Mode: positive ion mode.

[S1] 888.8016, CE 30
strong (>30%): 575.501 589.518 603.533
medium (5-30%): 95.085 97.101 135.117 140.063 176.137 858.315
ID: Lipid: TG 53:3 (C56H102O6, [M+NH4]+). Eluted at 1332 s.
Peak formulas, by exact mass: 95.085: C7H11+; 97.101: C7H13+; 135.117: C10H15+; 575.501: C37H67O4+; 589.518: C38H69O4+; 603.533: C39H71O4+

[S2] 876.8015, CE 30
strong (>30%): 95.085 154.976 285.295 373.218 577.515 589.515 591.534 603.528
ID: [M+NH4]+ of TG 52:2, C55H102O6 (rule-based lipid annotation). Only the total of carbons and double bonds is known. Eluted at 1351 s.
Peak formulas, by exact mass: 95.085: C7H11+; 591.534: C38H71O4+

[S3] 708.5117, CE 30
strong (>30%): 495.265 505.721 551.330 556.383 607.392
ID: Not annotated. Eluted at 1360 s.

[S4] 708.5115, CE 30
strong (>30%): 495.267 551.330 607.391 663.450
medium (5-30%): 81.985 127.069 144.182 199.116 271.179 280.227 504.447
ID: No confident match or formula. Eluted at 1402 s.

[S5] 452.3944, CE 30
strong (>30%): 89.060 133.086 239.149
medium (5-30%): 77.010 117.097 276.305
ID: The ion is C24H54NO6+. Eluted at 1441 s.
Peak formulas, by exact mass: 239.149: C10H23O6+

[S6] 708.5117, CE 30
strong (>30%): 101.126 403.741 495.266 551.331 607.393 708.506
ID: No confident match or formula. Eluted at 1460 s.

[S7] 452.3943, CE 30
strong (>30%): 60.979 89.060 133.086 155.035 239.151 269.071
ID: Likely formula C24H50O6 ([M+NH4]+, ion C24H54NO6+). Eluted at 1475 s.
Possible structures for C24H50O6 [M+NH4]+ (probability): CCCCCCCCCCCCCCOCCOCCOCCOCCOCCO, p=0.30; CCCCCCCCCCCCC(C)OCCOCCOCCOCCOCCO (in silico), p=0.06; CCCCCCCCCCCC(CC)OCCOCCOCCOCCOCCO (in silico), p=0.03; something else, p=0.61

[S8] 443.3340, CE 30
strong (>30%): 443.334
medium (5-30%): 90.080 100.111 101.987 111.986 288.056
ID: No confident match or formula. Eluted at 1524 s.

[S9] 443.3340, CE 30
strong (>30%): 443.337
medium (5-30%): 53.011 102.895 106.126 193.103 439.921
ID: Unassigned. Eluted at 1541 s.

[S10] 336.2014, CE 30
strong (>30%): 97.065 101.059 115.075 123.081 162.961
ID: The ion is C15H30NO7+. Eluted at 1644 s.
Peak formulas, by exact mass: 97.065: C6H9O+; 101.059: C5H9O2+; 115.075: C6H11O2+; 123.081: C8H11O+
Possible structures for C15H26O7 [M+NH4]+ (probability): CC1(C)OCC(COCC(=O)COCC2COC(C)(C)O2)O1, p=0.05; COC1CC(OC2CCC(O)C(C)O2)C(OC(C)=O)C(C)O1, p=0.04; CC1(C)OCC(C2OC(C)(C)OC2C2OC(C)(C)OC2O)O1, p=0.04; 1,3-bis[(2,2-dimethyl-1,3-dioxan-5-yl)oxy]propan-2-one, CC1(C)OCC(OCC(=O)COC2COC(C)(C)OC2)CO1, p=0.04; something else, p=0.83

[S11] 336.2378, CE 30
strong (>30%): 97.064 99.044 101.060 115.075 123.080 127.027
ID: The ion is C16H34NO6+. Eluted at 1646 s.
Peak formulas, by exact mass: 97.064: C6H9O+; 99.044: C5H7O2+; 101.060: C5H9O2+; 115.075: C6H11O2+; 123.080: C8H11O+

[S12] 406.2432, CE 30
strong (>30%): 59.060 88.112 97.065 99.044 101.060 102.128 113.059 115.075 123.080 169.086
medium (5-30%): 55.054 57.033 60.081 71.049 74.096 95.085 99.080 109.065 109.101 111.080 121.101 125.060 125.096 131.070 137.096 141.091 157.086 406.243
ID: Best ion formula, uncertain: C19H36NO8+. Eluted at 1657 s.
Peak formulas, by exact mass: 55.054: C4H7+; 57.033: C3H5O+; 71.049: C4H7O+; 95.085: C7H11+; 97.065: C6H9O+; 99.044: C5H7O2+; 99.080: C6H11O+; 101.060: C5H9O2+; 109.065: C7H9O+; 109.101: C8H13+; 111.080: C7H11O+; 113.059: C6H9O2+; 115.075: C6H11O2+; 121.101: C9H13+; 123.080: C8H11O+; 125.060: C7H9O2+; 125.096: C8H13O+; 131.070: C6H11O3+; 137.096: C9H13O+; 141.091: C8H13O2+; 157.086: C8H13O3+; 169.086: C9H13O3+; 406.243: precursor

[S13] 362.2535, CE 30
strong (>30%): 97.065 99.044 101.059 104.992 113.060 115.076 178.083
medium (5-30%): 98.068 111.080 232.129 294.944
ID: The ion is C18H36NO6+. Eluted at 1660 s.
Peak formulas, by exact mass: 97.065: C6H9O+; 99.044: C5H7O2+; 101.059: C5H9O2+; 111.080: C7H11O+; 113.060: C6H9O2+; 115.076: C6H11O2+

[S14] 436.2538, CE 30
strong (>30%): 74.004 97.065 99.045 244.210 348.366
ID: Unassigned. Eluted at 1661 s.

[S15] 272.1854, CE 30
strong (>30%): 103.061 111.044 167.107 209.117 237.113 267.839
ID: The ion is C14H26NO4+. Eluted at 1666 s.
Peak formulas, by exact mass: 111.044: C6H7O2+; 167.107: C10H15O2+; 209.117: C12H17O3+ (loss of C2H9NO)

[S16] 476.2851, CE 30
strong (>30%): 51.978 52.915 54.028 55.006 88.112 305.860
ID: Unknown. Eluted at 1676 s.

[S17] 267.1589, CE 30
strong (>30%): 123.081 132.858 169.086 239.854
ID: The ion is C15H23O4+. Eluted at 1684 s.
Peak formulas, by exact mass: 123.081: C8H11O+; 169.086: C9H13O3+ (loss of C6H10O)

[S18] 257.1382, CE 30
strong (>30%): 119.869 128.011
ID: The ion is C13H21O5+. This ion alone may not settle the call. Eluted at 1684 s.
Peak formulas, by exact mass: 128.011: C5H4O4+•

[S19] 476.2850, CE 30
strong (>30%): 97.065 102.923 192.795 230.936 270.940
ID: No confident match or formula. Eluted at 1694 s.

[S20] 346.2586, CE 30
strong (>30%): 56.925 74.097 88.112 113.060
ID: The ion is C18H36NO5+. Eluted at 1699 s.
Peak formulas, by exact mass: 113.060: C6H9O2+

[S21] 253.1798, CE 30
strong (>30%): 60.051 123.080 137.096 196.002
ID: The ion is C15H25O3+. Eluted at 1704 s.
Peak formulas, by exact mass: 123.080: C8H11O+; 137.096: C9H13O+

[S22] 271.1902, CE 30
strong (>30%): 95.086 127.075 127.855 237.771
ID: The ion is C15H27O4+. Eluted at 1713 s.
Peak formulas, by exact mass: 95.086: C7H11+; 127.075: C7H11O2+

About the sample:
Sample origin: Caenorhabditis elegans
Mass spectrometer: Thermo Orbitrap ID-X Tribrid
Genotype: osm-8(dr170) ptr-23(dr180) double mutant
Method: positive mode lipidomics, C18
Material: whole worms (day 1 adults)
Time: day 1 adult
Medium: NGM plates with OP50, 51 mM NaCl
Sample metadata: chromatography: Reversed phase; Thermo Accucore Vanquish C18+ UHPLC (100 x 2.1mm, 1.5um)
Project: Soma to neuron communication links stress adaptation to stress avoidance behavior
